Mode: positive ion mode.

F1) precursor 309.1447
110.0600:51[C6H8NO+] 113.0348:59[C4H5N2O2+] 124.0757:62[C7H10NO+] 180.1019:136[C10H14NO2+] 204.1023:56[C12H14NO2+] 220.0970:38[C12H14NO3+ (loss of C3H7NO2)] 221.0923:37[C11H13N2O3+ (loss of C4H8O2)] 231.1117:40 245.1280:48[C14H17N2O2+ (loss of CH2O2 + H2O)] 246.1123:43[C14H16NO3+ (loss of CH5NO2)] 247.1437:47[C14H19N2O2+ (loss of CH2O3)] 249.1232:70[C13H17N2O3+ (loss of C2H4O2)] 263.1389:95[C14H19N2O3+ (loss of CH2O2)] 264.1230:61[C14H18NO4+ (loss of CH3NO)] 267.0975:216[C12H15N2O5+ (loss of C3H6)] 273.1225:66 277.1187:135[C14H17N2O4+ (loss of CH4O)] 291.0974:191 291.1335:352[C15H19N2O4+ (loss of H2O)] 291.1697:75 292.1191:129[C15H18NO5+ (loss of NH3)] 309.1447:999[C15H21N2O5+ (precursor)]
Call: Composition C15H21N2O5+; not identified further. Confidence 0.98. Eluted at 3.1 min.

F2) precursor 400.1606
85.0286:410[C4H5O2+] 87.0442:814[C4H7O2+] 99.0444:202[C5H7O2+] 113.0233:323[C5H5O3+] 127.0392:208[C6H7O3+] 145.0498:264[C6H9O4+] 173.0448:999[C7H9O5+] 187.0598:197[C8H11O5+] 229.1235:238 231.1020:220[C14H15O3+] 273.1122:334[C16H17O4+] 301.1073:424[C17H17O5+ (loss of CH9NO4)] 319.0812:241[C16H15O7+ (loss of C2H11NO2)] 319.1182:534[C17H19O6+ (loss of CH7NO3)] 329.1018:289[C18H17O6+ (loss of H9NO3)] 337.1298:333 347.1132:699[C18H19O7+ (loss of 2 H2O + NH3)] 347.1506:238 365.0858:242 365.1238:942[C18H21O8+ (loss of H2O + NH3)] 383.1368:427 400.1570:295[C18H26NO9+ (precursor)]
Call: C18H26NO9+; most likely C18H22O9 as [M+NH4]+. No structure assigned. Confidence 0.97. Eluted at 3.2 min.

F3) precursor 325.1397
124.0759:128[C7H10NO+] 152.0707:113[C8H10NO2+] 173.0964:109[C12H13O+] 209.1170:507[C12H17O3+] 237.1108:439 247.1067:141 261.1208:115 262.1068:196[C14H16NO4+ (loss of CH5NO2)] 265.1188:200[C13H17N2O4+ (loss of C2H4O2)] 275.1033:129[C14H15N2O4+ (loss of CH6O2)] 279.1351:228[C14H19N2O4+ (loss of CH2O2)] 280.1162:168 289.1147:132 289.1528:120 290.1038:152 293.1134:381[C14H17N2O5+ (loss of CH4O)] 307.0919:107 307.1284:668[C15H19N2O5+ (loss of H2O)] 307.1661:250 308.1142:331 308.1516:153 325.1393:999[C15H21N2O6+ (precursor)]
Call: Composition C15H21N2O6+; not identified further. Confidence 0.99. Eluted at 3.2 min.

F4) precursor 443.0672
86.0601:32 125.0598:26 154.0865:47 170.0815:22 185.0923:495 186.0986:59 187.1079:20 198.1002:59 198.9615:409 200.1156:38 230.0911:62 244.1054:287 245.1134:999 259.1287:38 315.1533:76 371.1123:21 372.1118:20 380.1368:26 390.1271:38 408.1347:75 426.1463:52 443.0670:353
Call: Unknown. Eluted at 3.2 min.

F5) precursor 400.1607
99.0441:175[C5H7O2+] 111.0442:202[C6H7O2+] 213.0904:175[C14H13O2+] 217.0861:183[C13H13O3+] 227.1065:174[C15H15O2+] 255.1015:167[C16H15O3+] 257.1161:185 273.1123:278[C16H17O4+] 301.1068:390[C17H17O5+ (loss of CH9NO4)] 301.1432:215 319.1185:595[C17H19O6+ (loss of CH7NO3)] 329.1017:284[C18H17O6+ (loss of H9NO3)] 329.1387:222 337.0910:234 337.1306:374 347.1134:753[C18H19O7+ (loss of 2 H2O + NH3)] 347.1499:259 365.0863:220 365.1235:999[C18H21O8+ (loss of H2O + NH3)] 365.1610:218 383.1357:571 400.1623:194[C18H26NO9+ (precursor)]
Call: C18H26NO9+; most likely C18H22O9 as [M+NH4]+. No structure assigned. Confidence 0.97. Eluted at 3.3 min.

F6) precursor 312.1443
80.0497:103[C5H6N+] 88.0394:96[C3H6NO2+] 95.0856:166[C7H11+] 119.0856:63[C9H11+] 126.0550:91[C6H8NO2+] 133.1012:106[C10H13+] 152.0707:83[C8H10NO2+] 157.1013:45[C12H13+] 161.0962:222[C11H13O+] 174.1278:45[C12H16N+] 175.1119:122[C12H15O+] 191.1067:83[C12H15O2+] 193.1224:198[C12H17O2+] 198.0764:59[C9H12NO4+] 202.1226:120[C13H16NO+] 203.1068:106[C13H15O2+] 220.1334:195[C13H18NO2+ (loss of C2H4O4)] 230.1177:56[C14H16NO2+ (loss of CH6O4)] 248.1283:250[C14H18NO3+ (loss of CH2O2 + H2O)] 266.1389:892[C14H20NO4+ (loss of CH2O2)] 294.1339:119[C15H20NO5+ (loss of H2O)] 312.1444:999[C15H22NO6+ (precursor)]
Call: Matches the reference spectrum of 3-Pyrrolidineacetic acid, 2-carboxy-4-[(1Z,3E,5R)-5-carboxy-1-methyl-1,3-hexadien-1-yl]-, (2S,3S,4S)-. Formula C15H21NO6, ion [M+H]+, structure CC(=CC=CC(C)C(=O)O)C1CNC(C(=O)O)C1CC(=O)O. Eluted at 3.3 min.

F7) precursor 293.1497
138.0552:22[C7H8NO2+] 138.0914:21[C8H12NO+] 150.0915:25[C9H12NO+] 202.1239:20 205.0984:17 217.1339:67[C13H17N2O+ (loss of C2H4O3)] 219.1128:19[C12H15N2O2+ (loss of C3H6O2)] 229.1340:70[C14H17N2O+ (loss of CH2O2 + H2O)] 230.1422:30 231.1494:21[C14H19N2O+ (loss of CH2O3)] 233.1294:15[C13H17N2O2+ (loss of C2H4O2)] 243.1129:16[C14H15N2O2+ (loss of CH6O2)] 247.1448:17[C14H19N2O2+ (loss of CH2O2)] 249.1609:16[C14H21N2O2+ (loss of CO2)] 257.1292:26[C15H17N2O2+ (loss of 2 H2O)] 258.1128:50[C15H16NO3+ (loss of H2O + NH3)] 261.1236:128[C14H17N2O3+ (loss of CH4O)] 264.1229:26[C14H18NO4+ (loss of CH3N)] 275.1044:24 275.1392:357[C15H19N2O3+ (loss of H2O)] 276.1227:45[C15H18NO4+ (loss of NH3)] 293.1500:999[C15H21N2O4+ (precursor)]
Call: Composition C15H21N2O4+; not identified further. Confidence 1.00. Eluted at 3.3 min.

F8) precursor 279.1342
115.0392:23 149.0235:237[C8H5O3+] 159.0804:24 174.0913:21 216.1020:22 219.1148:28 230.0814:343[C13H12NO3+ (loss of CH7NO)] 233.1304:37 234.1112:26 235.1452:28 243.1144:28 247.1079:130[C13H15N2O3+ (loss of CH4O)] 247.1442:60 248.0920:999[C13H14NO4+ (loss of CH5N)] 261.0864:22 261.1237:201[C14H17N2O3+ (loss of H2O)] 261.1595:56 262.1073:46[C14H16NO4+ (loss of NH3)] 279.1344:868[C14H19N2O4+ (precursor)]
Call: Composition C14H19N2O4+; not identified further. Confidence 0.95. Eluted at 3.3 min.

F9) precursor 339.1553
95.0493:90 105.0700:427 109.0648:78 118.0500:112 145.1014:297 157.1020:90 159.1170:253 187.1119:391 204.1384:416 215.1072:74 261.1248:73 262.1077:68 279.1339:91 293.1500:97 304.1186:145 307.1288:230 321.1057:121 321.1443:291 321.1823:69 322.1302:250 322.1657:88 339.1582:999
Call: No annotation. Eluted at 3.4 min.

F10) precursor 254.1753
81.0700:7 95.0856:10[C7H11+] 96.0808:19[C6H10N+] 105.0700:12[C8H9+] 107.0856:7 114.0914:34[C6H12NO+] 133.1012:7 140.1070:10[C8H14NO+] 150.0915:16[C9H12NO+] 152.1071:19[C9H14NO+] 164.1070:9[C10H14NO+ (loss of C4H10O2)] 176.1433:9[C12H18N+ (loss of C2H6O3)] 190.1224:8[C12H16NO+ (loss of C2H8O2)] 190.1591:9[C13H20N+ (loss of CH2O2 + H2O)] 194.1541:15[C12H20NO+ (loss of C2H4O2)] 200.1432:6 208.1698:14[C13H22NO+ (loss of CH2O2)] 210.1853:9[C13H24NO+ (loss of CO2)] 218.1541:185[C14H20NO+ (loss of 2 H2O)] 222.1490:8[C13H20NO2+ (loss of CH4O)] 236.1647:146[C14H22NO2+ (loss of H2O)] 254.1752:999[C14H24NO3+ (precursor)]
Call: C14H24NO3+; most likely C14H23NO3 as [M+H]+. No structure assigned. Confidence 0.86. Eluted at 3.4 min.

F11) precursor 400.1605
173.0451:225[C7H9O5+] 227.1067:212[C15H15O2+] 255.1027:205[C16H15O3+] 259.0967:236[C15H15O4+] 273.1122:307[C16H17O4+] 287.0923:200[C16H15O5+] 301.1075:516[C17H17O5+ (loss of CH9NO4)] 301.1433:255 305.1033:237 319.0815:184[C16H15O7+ (loss of C2H11NO2)] 319.1182:641[C17H19O6+ (loss of CH7NO3)] 319.1544:194 329.1020:337[C18H17O6+ (loss of H9NO3)] 329.1389:204 337.1292:412[C17H21O7+ (loss of CH5NO2)] 347.1128:735[C18H19O7+ (loss of 2 H2O + NH3)] 347.1498:321 365.0862:283 365.1240:999[C18H21O8+ (loss of H2O + NH3)] 365.1608:256 383.1355:591 400.1612:387[C18H26NO9+ (precursor)]
Call: C18H26NO9+; most likely C18H22O9 as [M+NH4]+. No structure assigned. Confidence 0.96. Eluted at 3.4 min.

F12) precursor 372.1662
101.0598:629[C5H9O2+] 227.1068:189[C15H15O2+] 231.1013:263[C14H15O3+] 245.0805:182[C14H13O4+] 245.1171:210[C15H17O3+] 259.0971:256[C15H15O4+] 263.0904:189 273.1120:425[C16H17O4+ (loss of CH9NO4)] 277.1072:195[C15H17O5+ (loss of C2H9NO3)] 291.0866:295[C15H15O6+ (loss of C2H11NO2)] 291.1229:596[C16H19O5+ (loss of CH7NO3)] 301.1070:297[C17H17O5+ (loss of H9NO3)] 309.1032:299 309.1346:309 319.0807:204 319.1177:731[C17H19O6+ (loss of 2 H2O + NH3)] 319.1541:264 337.0918:547 337.1288:999[C17H21O7+ (loss of H2O + NH3)] 337.1660:202 355.0972:274 355.1404:618
Call: C17H26NO8+; most likely C17H22O8 as [M+NH4]+. No structure assigned. Confidence 0.97. Eluted at 3.4 min.

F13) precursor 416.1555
89.0598:999[C4H9O2+] 133.0861:862[C6H13O3+] 177.1122:269[C8H17O4+] 261.1120:157[C15H17O4+] 271.0969:171[C16H15O4+] 275.0916:174[C15H15O5+] 289.1071:266[C16H17O5+] 299.1277:169 317.1021:337[C17H17O6+ (loss of CH9NO4)] 317.1387:281 321.0980:183[C16H17O7+ (loss of C2H9NO3)] 335.1128:530[C17H19O7+ (loss of CH7NO3)] 335.1495:188 345.1010:214 345.1329:241 353.1239:333[C17H21O8+ (loss of CH5NO2)] 363.1071:539[C18H19O8+ (loss of 2 H2O + NH3)] 363.1447:351 371.2281:543 381.1181:788[C18H21O9+ (loss of H2O + NH3)] 381.1564:266 399.1252:345
Call: C18H26NO10+; most likely C18H22O10 as [M+NH4]+. No structure assigned. Confidence 0.98. Eluted at 3.5 min.

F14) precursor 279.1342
124.0756:49[C7H10NO+] 132.1019:118[C6H14NO2+] 134.0473:26 145.1012:28[C11H13+] 149.0235:397[C8H5O3+] 173.0962:33[C12H13O+] 174.0747:153 203.1179:36[C12H15N2O+ (loss of C2H4O3)] 205.0977:27[C11H13N2O2+ (loss of C3H6O2)] 219.1153:50 229.1337:61 233.1277:51[C13H17N2O2+ (loss of CH2O2)] 234.1126:126[C13H16NO3+ (loss of CH3NO)] 235.1456:40 247.1077:217[C13H15N2O3+ (loss of CH4O)] 247.1444:182 251.1385:29[C13H19N2O3+ (loss of CO)] 260.9523:101 261.1237:310[C14H17N2O3+ (loss of H2O)] 261.1593:128 262.1067:62[C14H16NO4+ (loss of NH3)] 279.1342:999[C14H19N2O4+ (precursor)]
Call: C14H19N2O4+; most likely C14H18N2O4 as [M+H]+. No structure assigned. Confidence 0.80. Eluted at 3.5 min.

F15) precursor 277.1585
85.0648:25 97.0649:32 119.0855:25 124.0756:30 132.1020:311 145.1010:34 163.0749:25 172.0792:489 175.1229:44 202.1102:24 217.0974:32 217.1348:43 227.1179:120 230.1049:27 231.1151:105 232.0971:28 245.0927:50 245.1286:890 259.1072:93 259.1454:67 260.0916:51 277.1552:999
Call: Not annotated. Eluted at 3.5 min.

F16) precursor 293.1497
85.0650:29 113.0597:145[C6H9O2+] 131.0704:688[C6H11O3+] 136.0758:32 145.0860:837[C7H13O3+] 149.0810:167[C6H13O4+] 202.1223:30 206.0817:58[C11H12NO3+ (loss of C4H9NO)] 206.1049:44 216.1021:35[C13H14NO2+ (loss of C2H7NO2)] 220.0970:110[C12H14NO3+ (loss of C3H7NO)] 220.1210:167[C12H16N2O2+•] 230.1181:50[C14H16NO2+ (loss of CH5NO2)] 233.1299:54 247.1457:48 248.1283:339[C14H18NO3+ (loss of CH3NO)] 261.1236:145[C14H17N2O3+ (loss of CH4O)] 265.1549:44[C14H21N2O3+ (loss of CO)] 275.1032:59 275.1394:200[C15H19N2O3+ (loss of H2O)] 276.1235:58[C15H18NO4+ (loss of NH3)] 293.1507:999[C15H21N2O4+ (precursor)]
Call: Composition C15H21N2O4+; not identified further. Confidence 0.99. Eluted at 3.6 min.

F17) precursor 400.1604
215.1074:185[C14H15O2+] 229.1212:180 241.0862:164[C15H13O3+] 245.1173:166[C15H17O3+] 255.1002:250 259.0969:249[C15H15O4+] 273.1125:290[C16H17O4+] 287.0916:229[C16H15O5+] 291.1233:207[C16H19O5+] 301.1071:368[C17H17O5+ (loss of CH9NO4)] 301.1437:314 305.1032:215[C16H17O6+ (loss of C2H9NO3)] 319.1179:557[C17H19O6+ (loss of CH7NO3)] 329.1015:226[C18H17O6+ (loss of H9NO3)] 329.1389:245 337.1293:352[C17H21O7+ (loss of CH5NO2)] 347.1125:647[C18H19O7+ (loss of 2 H2O + NH3)] 347.1496:320 365.1237:999[C18H21O8+ (loss of H2O + NH3)] 365.1609:289 383.1334:508[C18H23O9+ (loss of NH3)] 400.1575:278[C18H26NO9+ (precursor)]
Call: Composition C18H26NO9+; not identified further. Confidence 1.00. Eluted at 3.6 min.

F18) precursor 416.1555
201.0910:193[C13H13O2+] 229.0874:193 243.1010:267[C15H15O3+] 257.0807:189[C15H13O4+] 271.0977:227[C16H15O4+] 275.0917:207[C15H15O5+] 289.1070:321[C16H17O5+] 299.1275:241 303.0865:219[C16H15O6+] 317.1018:423[C17H17O6+ (loss of CH9NO4)] 317.1385:394 321.0967:200[C16H17O7+ (loss of C2H9NO3)] 335.1123:739[C17H19O7+ (loss of CH7NO3)] 335.1494:271 345.1034:224 345.1340:292 353.1228:448[C17H21O8+ (loss of CH5NO2)] 363.1068:638[C18H19O8+ (loss of 2 H2O + NH3)] 363.1449:504 381.1183:999[C18H21O9+ (loss of H2O + NH3)] 381.1562:348 399.1247:391
Call: C18H26NO10+; most likely C18H22O10 as [M+NH4]+. No structure assigned. Confidence 0.98. Eluted at 3.6 min.

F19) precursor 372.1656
189.0914:209[C12H13O2+] 203.1071:234[C13H15O2+] 231.1017:322[C14H15O3+] 245.0808:201[C14H13O4+] 245.1174:332[C15H17O3+] 259.0968:278[C15H15O4+] 273.1124:524[C16H17O4+ (loss of CH9NO4)] 273.1486:210 277.1079:229[C15H17O5+ (loss of C2H9NO3)] 291.0867:301[C15H15O6+ (loss of C2H11NO2)] 291.1230:661[C16H19O5+ (loss of CH7NO3)] 301.1075:349[C17H17O5+ (loss of H9NO3)] 301.1438:211 309.0968:321[C15H17O7+ (loss of C2H9NO)] 309.1334:360[C16H21O6+ (loss of CH5NO2)] 319.0802:227 319.1174:831[C17H19O6+ (loss of 2 H2O + NH3)] 319.1538:327 337.0931:460 337.1286:999[C17H21O7+ (loss of H2O + NH3)] 355.1014:309 355.1403:603
Call: C17H26NO8+; most likely C17H22O8 as [M+NH4]+. No structure assigned. Confidence 0.96. Eluted at 3.6 min.

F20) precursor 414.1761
99.0440:495[C5H7O2+] 111.0440:389[C6H7O2+] 127.0392:739[C6H7O3+] 155.0339:656[C7H7O4+] 187.0606:597[C8H11O5+] 269.1173:329[C17H17O3+] 287.0911:274[C16H15O5+] 287.1234:296 305.1028:292[C16H17O6+] 315.1230:559[C18H19O5+ (loss of CH9NO4)] 333.0967:379[C17H17O7+ (loss of C2H11NO2)] 333.1336:642[C18H21O6+ (loss of CH7NO3)] 343.1182:340[C19H19O6+ (loss of H9NO3)] 351.1069:371[C17H19O8+ (loss of C2H9NO)] 351.1450:428[C18H23O7+ (loss of CH5NO2)] 361.0908:324 361.1288:999[C19H21O7+ (loss of 2 H2O + NH3)] 379.1016:627 379.1395:994[C19H23O8+ (loss of H2O + NH3)] 397.1117:347 397.1573:511 414.1750:440[C19H28NO9+ (precursor)]
Call: C19H28NO9+; most likely C19H24O9 as [M+NH4]+. No structure assigned. Confidence 0.97. Eluted at 3.6 min.

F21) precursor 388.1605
205.0864:174[C12H13O3+] 215.1071:190[C14H15O2+] 219.1013:182[C13H15O3+] 229.0862:180[C14H13O3+] 243.1017:196[C15H15O3+] 247.0965:288[C14H15O4+] 261.1122:346[C15H17O4+] 275.0916:203[C15H15O5+] 289.1071:506[C16H17O5+ (loss of CH9NO4)] 289.1432:251 293.1025:292[C15H17O6+ (loss of C2H9NO3)] 307.1174:605[C16H19O6+ (loss of CH7NO3)] 317.1018:334[C17H17O6+ (loss of H9NO3)] 317.1385:208 321.0966:251[C16H17O7+ (loss of CH9NO2)] 325.1289:367[C16H21O7+ (loss of CH5NO2)] 335.1123:757[C17H19O7+ (loss of 2 H2O + NH3)] 335.1495:270 353.0853:239 353.1230:999[C17H21O8+ (loss of H2O + NH3)] 353.1607:216 371.1327:386
Call: C17H26NO9+; most likely C17H22O9 as [M+NH4]+. No structure assigned. Confidence 0.98. Eluted at 3.6 min.

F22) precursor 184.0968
110.0601:185[C6H8NO+ (loss of C3H6O2)] 124.0758:332[C7H10NO+ (loss of C2H4O2)] 152.0707:999[C8H10NO2+ (loss of CH4O)] 184.0969:49[C9H14NO3+ (precursor)]
Call: Composition C9H14NO3+; not identified further. Confidence 1.00. Eluted at 3.7 min.

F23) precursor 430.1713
127.0392:262[C6H7O3+] 144.0656:402 215.1070:225[C14H15O2+] 227.1068:241[C15H15O2+] 243.1019:245 257.1188:260 271.0967:232[C16H15O4+] 285.1120:308[C17H17O4+] 303.1227:350[C17H19O5+] 313.1068:249[C18H17O5+] 317.1022:263[C17H17O6+] 331.1177:550[C18H19O6+ (loss of CH9NO4)] 335.1126:250[C17H19O7+ (loss of C2H9NO3)] 349.1283:649[C18H21O7+ (loss of CH7NO3)] 359.1117:388 359.1458:249 367.1396:444[C18H23O8+ (loss of CH5NO2)] 377.1233:745[C19H21O8+ (loss of 2 H2O + NH3)] 377.1613:290 395.0939:238 395.1342:999[C19H23O9+ (loss of H2O + NH3)] 413.1447:404[C19H25O10+ (loss of NH3)]
Call: Composition C19H28NO10+; not identified further. Confidence 1.00. Eluted at 3.7 min.

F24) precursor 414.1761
87.0442:336[C4H7O2+] 255.1018:235[C16H15O3+] 259.0963:253 269.1176:238[C17H17O3+] 273.1121:298[C16H17O4+] 287.0916:240[C16H15O5+] 287.1279:323[C17H19O4+] 315.1226:569[C18H19O5+ (loss of CH9NO4)] 319.1180:257[C17H19O6+ (loss of C2H9NO3)] 333.0965:353[C17H17O7+ (loss of C2H11NO2)] 333.1336:678[C18H21O6+ (loss of CH7NO3)] 343.1181:361[C19H19O6+ (loss of H9NO3)] 351.1071:295[C17H19O8+ (loss of C2H9NO)] 351.1451:353[C18H23O7+ (loss of CH5NO2)] 361.0902:225 361.1285:824[C19H21O7+ (loss of 2 H2O + NH3)] 361.1658:251 379.1013:538 379.1394:999[C19H23O8+ (loss of H2O + NH3)] 397.1120:274 397.1554:534 414.1791:295[C19H28NO9+ (precursor)]
Call: C19H28NO9+; most likely C19H24O9 as [M+NH4]+. No structure assigned. Confidence 0.97. Eluted at 3.7 min.

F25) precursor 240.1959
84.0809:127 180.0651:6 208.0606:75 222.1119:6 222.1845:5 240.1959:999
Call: Not annotated. Eluted at 3.7 min.

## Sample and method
Source given for the study: Ocean Environmental Samples
Mass spectrometer: Q Exactive
Method: Q Exactive LC-MS
Study: 220420 PlumesBlooms EnvMetabOrbi
Keywords: Ocean
Accession: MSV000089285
